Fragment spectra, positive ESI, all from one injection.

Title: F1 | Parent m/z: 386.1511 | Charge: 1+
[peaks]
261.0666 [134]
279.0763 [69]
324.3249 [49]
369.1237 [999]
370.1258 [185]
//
C21H25NO4P+; most likely C21H21O4P as [M+NH4]+. No structure assigned. Confidence 0.96. It comes off at 7.4 min.
Fragment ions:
261.0666 = C14H14O3P+
369.1237 = C21H22O4P+
Chance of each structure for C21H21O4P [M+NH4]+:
Tri-m-Tolyl Phosphate, Cc1cccc(OP(=O)(Oc2cccc(C)c2)Oc2cccc(C)c2)c1 0.06
Tris(4-methylphenyl) phosphate, Cc1ccc(OP(=O)(Oc2ccc(C)cc2)Oc2ccc(C)cc2)cc1 0.04
not listed 0.90

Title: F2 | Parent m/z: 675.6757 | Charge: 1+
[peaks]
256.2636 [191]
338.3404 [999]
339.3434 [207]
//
Composition C44H87N2O2+; not identified further. Confidence 0.96. It comes off at 9.1 min.
Fragment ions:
256.2636 = C16H34NO+
338.3404 = C22H44NO+

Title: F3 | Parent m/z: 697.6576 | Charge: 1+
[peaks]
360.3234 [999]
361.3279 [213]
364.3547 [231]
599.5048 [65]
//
Composition C44H86N2NaO2+; not identified further. Another ion of the same compound would help confirm this. Confidence 0.98. It comes off at 9.3 min.
Fragment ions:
360.3234 = C22H43NNaO+
364.3547 = C22H47NNaO+

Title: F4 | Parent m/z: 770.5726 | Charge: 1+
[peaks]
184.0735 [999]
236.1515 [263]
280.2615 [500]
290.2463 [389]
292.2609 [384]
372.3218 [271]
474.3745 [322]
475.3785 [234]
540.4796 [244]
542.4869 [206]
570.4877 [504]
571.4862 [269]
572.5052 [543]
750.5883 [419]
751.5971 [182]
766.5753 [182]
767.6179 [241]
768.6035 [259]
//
The ion is best explained as C43H81NO8P+. It comes off at 9.4 min.
Fragment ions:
184.0735 = C5H15NO4P+
290.2463 = C19H32NO+
475.3785 = C30H51O4+
540.4796 = C36H62NO2+
570.4877 = C37H64NO3+
572.5052 = C37H66NO3+

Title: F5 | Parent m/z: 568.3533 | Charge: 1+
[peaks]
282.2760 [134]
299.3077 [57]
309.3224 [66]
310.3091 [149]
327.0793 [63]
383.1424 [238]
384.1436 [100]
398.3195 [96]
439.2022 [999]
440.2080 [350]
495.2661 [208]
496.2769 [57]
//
C34H51NO4P+; most likely C34H47O4P as [M+NH4]+. No structure assigned. Likely class: Organic phosphoric acids and derivatives. Confidence 0.90. It comes off at 9.9 min.
Fragment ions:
310.3091 = C20H40NO+
327.0793 = C18H16O4P+
439.2022 = C26H32O4P+
495.2661 = C30H40O4P+
Chance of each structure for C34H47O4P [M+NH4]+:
bis(2,4-ditert-butylphenyl) phenyl phosphate, CC(C)(C)c1ccc(OP(=O)(Oc2ccccc2)Oc2ccc(C(C)(C)C)cc2C(C)(C)C)c(C(C)(C)C)c1 0.10
not listed 0.90

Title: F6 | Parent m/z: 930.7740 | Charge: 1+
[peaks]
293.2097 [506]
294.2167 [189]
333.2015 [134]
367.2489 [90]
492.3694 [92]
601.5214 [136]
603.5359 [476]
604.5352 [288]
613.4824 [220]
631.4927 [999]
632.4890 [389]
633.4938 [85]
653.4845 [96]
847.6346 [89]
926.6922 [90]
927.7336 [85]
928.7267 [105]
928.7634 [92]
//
Composition C57H104NO8+; not identified further. Confidence 0.97. It comes off at 11.1 min.
Fragment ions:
293.2097 = C18H29O3+
367.2489 = C21H35O5+
492.3694 = C29H50NO5+
601.5214 = C39H69O4+
603.5359 = C39H71O4+
613.4824 = C39H65O5+
631.4927 = C39H67O6+
632.4890 = C38H66NO6+

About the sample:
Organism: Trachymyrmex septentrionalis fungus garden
Instrument: maXis
Extract: dichloromethane/methanol
Material: fungus garden
Method: C18 reversed phase, ESI, maXis Q-TOF
Data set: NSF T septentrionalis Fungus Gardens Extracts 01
